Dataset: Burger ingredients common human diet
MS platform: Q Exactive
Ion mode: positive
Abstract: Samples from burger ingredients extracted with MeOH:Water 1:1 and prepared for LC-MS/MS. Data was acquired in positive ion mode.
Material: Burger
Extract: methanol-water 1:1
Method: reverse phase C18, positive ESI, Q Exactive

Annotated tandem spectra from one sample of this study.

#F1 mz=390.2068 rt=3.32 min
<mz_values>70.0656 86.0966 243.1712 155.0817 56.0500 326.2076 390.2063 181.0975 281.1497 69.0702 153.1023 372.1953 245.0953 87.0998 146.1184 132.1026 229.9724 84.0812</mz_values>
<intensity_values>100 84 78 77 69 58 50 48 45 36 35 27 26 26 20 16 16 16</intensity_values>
<ann>"C4H8N+" "C5H12N+" "C12H23N2O3+" "C7H11N2O2+" "C3H6N+" "C16H28N3O4+ (CH4OS lost)" "precursor" "C9H13N2O2+" "C14H21N2O4+" "C5H9+" "C8H13N2O+" "C17H30N3O4S+ (H2O lost)" "C10H17N2O3S+" "" "C7H16NO2+" "C6H14NO2+" "" "C5H10N+"</ann>
-> Ion C17H32N3O5S+, likely [M+H]+ of C17H31N3O5S; structure open. Likely class: Polypeptides.

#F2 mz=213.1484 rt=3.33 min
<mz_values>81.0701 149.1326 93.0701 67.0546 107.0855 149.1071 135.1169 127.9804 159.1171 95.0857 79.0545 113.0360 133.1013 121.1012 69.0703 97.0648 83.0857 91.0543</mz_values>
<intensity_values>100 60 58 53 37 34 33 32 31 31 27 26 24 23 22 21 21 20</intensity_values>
<ann>"C6H9+" "C11H17+ (CH2O2 + H2O lost)" "C7H9+" "C5H7+" "C8H11+" "" "C10H15+ (C2H6O3 lost)" "" "C12H15+ (3 H2O lost)" "C7H11+" "C6H7+" "" "C10H13+ (C2H8O3 lost)" "C9H13+ (C3H8O3 lost)" "C5H9+" "C6H9O+" "C6H11+" "C7H7+"</ann>
-> The ion is C12H21O3+.

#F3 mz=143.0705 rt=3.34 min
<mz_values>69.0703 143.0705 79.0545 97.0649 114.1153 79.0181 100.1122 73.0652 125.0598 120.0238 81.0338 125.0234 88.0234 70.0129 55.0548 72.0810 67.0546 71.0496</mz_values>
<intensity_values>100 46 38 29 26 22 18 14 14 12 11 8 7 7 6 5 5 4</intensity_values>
<ann>"C5H9+ (C2H2O3 lost)" "precursor" "C6H7+ (CH2O2 + H2O lost)" "C6H9O+ (CH2O2 lost)" "" "C5H3O+ (C2H8O2 lost)" "" "C4H9O+ (C3H2O2 lost)" "C7H9O2+ (H2O lost)" "" "C5H5O+ (C2H6O2 lost)" "" "" "" "C4H7+ (C3H4O3 lost)" "" "C5H7+ (C2H4O3 lost)" "C4H7O+ (C3H4O2 lost)"</ann>
-> The ion is C7H11O3+.

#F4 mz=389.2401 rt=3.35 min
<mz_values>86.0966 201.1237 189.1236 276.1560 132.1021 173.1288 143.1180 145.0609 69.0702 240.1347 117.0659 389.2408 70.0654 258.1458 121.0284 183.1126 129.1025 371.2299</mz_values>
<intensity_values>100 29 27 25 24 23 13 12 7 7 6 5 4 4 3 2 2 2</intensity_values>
<ann>"C5H12N+" "C9H17N2O3+" "C8H17N2O3+" "C11H22N3O5+" "C6H14NO2+" "C8H17N2O2+" "C7H15N2O+" "C5H9N2O3+" "C5H9+" "C11H18N3O3+" "C4H9N2O2+" "precursor" "C4H8N+" "" "" "" "" ""</ann>
-> Ion C17H33N4O6+, likely [M+H]+ of C17H32N4O6; structure open. Likely class: Polypeptides.

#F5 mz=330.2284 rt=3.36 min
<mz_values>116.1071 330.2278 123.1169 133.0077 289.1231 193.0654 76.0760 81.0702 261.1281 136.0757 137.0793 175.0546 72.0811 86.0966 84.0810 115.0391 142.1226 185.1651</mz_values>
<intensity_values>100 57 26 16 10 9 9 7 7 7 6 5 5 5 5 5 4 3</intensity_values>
<ann>"C6H14NO+" "precursor" "C9H15+" "" "" "" "C3H10NO+" "C6H9+" "" "C8H10NO+" "" "" "C4H10N+" "C5H12N+" "C5H10N+" "C5H7O3+" "C8H16NO+" ""</ann>
-> Ion C17H32NO5+, likely [M+H]+ of C17H31NO5; structure open.
Ranked candidates for C17H31NO5 [M+H]+: COCCN1C(C)(C)CC(OC(=O)CCCC(=O)O)CC1(C)C (in silico): 0.09 | COCCN1C(C)(C)CC(OC(=O)CCC(=O)OC)CC1(C)C (in silico): 0.06 | not listed: 0.85

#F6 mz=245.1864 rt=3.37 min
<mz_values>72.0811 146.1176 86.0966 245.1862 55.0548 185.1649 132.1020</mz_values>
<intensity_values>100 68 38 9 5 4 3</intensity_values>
<ann>"C4H10N+" "C7H16NO2+ (C5H9NO lost)" "C5H12N+" "precursor" "C4H7+" "" ""</ann>
-> The ion is C12H25N2O3+. Likely class: Carboxylic acids and derivatives.

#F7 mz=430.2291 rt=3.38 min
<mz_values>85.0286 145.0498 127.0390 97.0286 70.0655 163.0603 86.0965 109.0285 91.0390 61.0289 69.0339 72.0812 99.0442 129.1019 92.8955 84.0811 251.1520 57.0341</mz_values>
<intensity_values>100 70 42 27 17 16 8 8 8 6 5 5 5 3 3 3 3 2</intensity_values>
<ann>"C4H5O2+" "C6H9O4+" "C6H7O3+" "C5H5O2+" "" "C6H11O5+" "" "C6H5O2+" "C3H7O3+" "C2H5O2+" "C4H5O+" "" "C5H7O2+" "" "" "" "" ""</ann>
-> Ion C17H36NO11+, likely [M+NH4]+ of C17H32O11; structure open. Likely class: Fatty Acyls.
Ranked candidates for C17H32O11 [M+NH4]+: CCCCCOC1OC(CO)C(OC2OC(CO)C(O)C(O)C2O)C(O)C1O: 0.06 | CCCC(C)OC1OC(COC2OC(CO)C(O)C(O)C2O)C(O)C(O)C1O: 0.04 | Isopentyl gentiobioside, CC(C)CCOC1OC(COC2OC(CO)C(O)C(O)C2O)C(O)C(O)C1O: 0.03 | not listed: 0.87

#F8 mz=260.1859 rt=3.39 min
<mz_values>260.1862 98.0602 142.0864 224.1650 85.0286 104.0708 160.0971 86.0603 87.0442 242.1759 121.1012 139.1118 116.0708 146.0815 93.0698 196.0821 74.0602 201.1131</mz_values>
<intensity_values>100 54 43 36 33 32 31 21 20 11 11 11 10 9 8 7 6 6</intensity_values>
<ann>"precursor" "C5H8NO+" "C7H12NO2+" "C13H22NO2+ (2 H2O lost)" "C4H5O2+" "C4H10NO2+" "C7H14NO3+" "C4H8NO+" "C4H7O2+" "C13H24NO3+ (H2O lost)" "C9H13+" "C9H15O+" "C5H10NO2+" "C6H12NO3+" "C7H9+" "" "C3H8NO+" "C10H17O4+ (C3H9N lost)"</ann>
-> The ion is C13H26NO4+.

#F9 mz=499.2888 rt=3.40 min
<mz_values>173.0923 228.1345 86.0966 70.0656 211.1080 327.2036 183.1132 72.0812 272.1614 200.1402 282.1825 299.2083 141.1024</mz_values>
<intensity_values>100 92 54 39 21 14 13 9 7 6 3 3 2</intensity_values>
<ann>"C7H13N2O3+" "C10H18N3O3+" "C5H12N+" "C4H8N+" "C10H15N2O3+" "C15H27N4O4+" "C9H15N2O2+" "C4H10N+" "C12H22N3O4+" "C9H18N3O2+" "" "" ""</ann>
-> Ion C22H39N6O7+, likely [M+H]+ of C22H38N6O7; structure open. Likely class: Polypeptides.

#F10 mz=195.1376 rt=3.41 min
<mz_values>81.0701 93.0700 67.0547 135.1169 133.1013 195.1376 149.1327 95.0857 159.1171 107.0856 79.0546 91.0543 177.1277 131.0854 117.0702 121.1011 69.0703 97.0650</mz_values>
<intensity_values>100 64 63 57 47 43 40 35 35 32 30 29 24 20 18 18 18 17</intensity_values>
<ann>"C6H9+" "C7H9+" "C5H7+" "C10H15+ (C2H4O2 lost)" "C10H13+ (C2H6O2 lost)" "precursor" "C11H17+ (CH2O2 lost)" "C7H11+" "C12H15+ (2 H2O lost)" "C8H11+ (C4H8O2 lost)" "C6H7+" "C7H7+" "C12H17O+ (H2O lost)" "C10H11+ (C2H8O2 lost)" "C9H9+ (C3H10O2 lost)" "C9H13+ (C3H6O2 lost)" "C5H9+" "C6H9O+ (C6H10O lost)"</ann>
-> The ion is C12H19O2+.

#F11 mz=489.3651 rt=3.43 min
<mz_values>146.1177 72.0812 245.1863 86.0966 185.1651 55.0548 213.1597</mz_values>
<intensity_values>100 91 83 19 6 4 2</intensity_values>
<ann>"C7H16NO2+" "C4H10N+" "C12H25N2O3+" "C5H12N+" "C10H21N2O+" "" ""</ann>
-> The ion is C24H49N4O6+. Likely class: Carboxylic acids and derivatives.

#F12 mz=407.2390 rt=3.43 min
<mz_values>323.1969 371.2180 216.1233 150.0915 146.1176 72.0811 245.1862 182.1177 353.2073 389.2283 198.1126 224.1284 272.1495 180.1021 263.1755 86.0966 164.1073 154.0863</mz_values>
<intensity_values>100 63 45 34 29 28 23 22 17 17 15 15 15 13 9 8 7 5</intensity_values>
<ann>"C17H27N2O4+ (CH8O4 lost)" "C18H31N2O6+ (2 H2O lost)" "C10H18NO4+" "C9H12NO+" "C7H16NO2+" "C4H10N+" "C12H25N2O3+" "C10H16NO2+" "C18H29N2O5+ (3 H2O lost)" "C18H33N2O7+ (H2O lost)" "C10H16NO3+" "" "C13H22NO5+" "C10H14NO2+" "C15H23N2O2+" "C5H12N+" "C10H14NO+" "C8H12NO2+"</ann>
-> C18H35N2O8+ fits the precursor and fragments; [M+H]+ of C18H34N2O8. Structure not assigned.
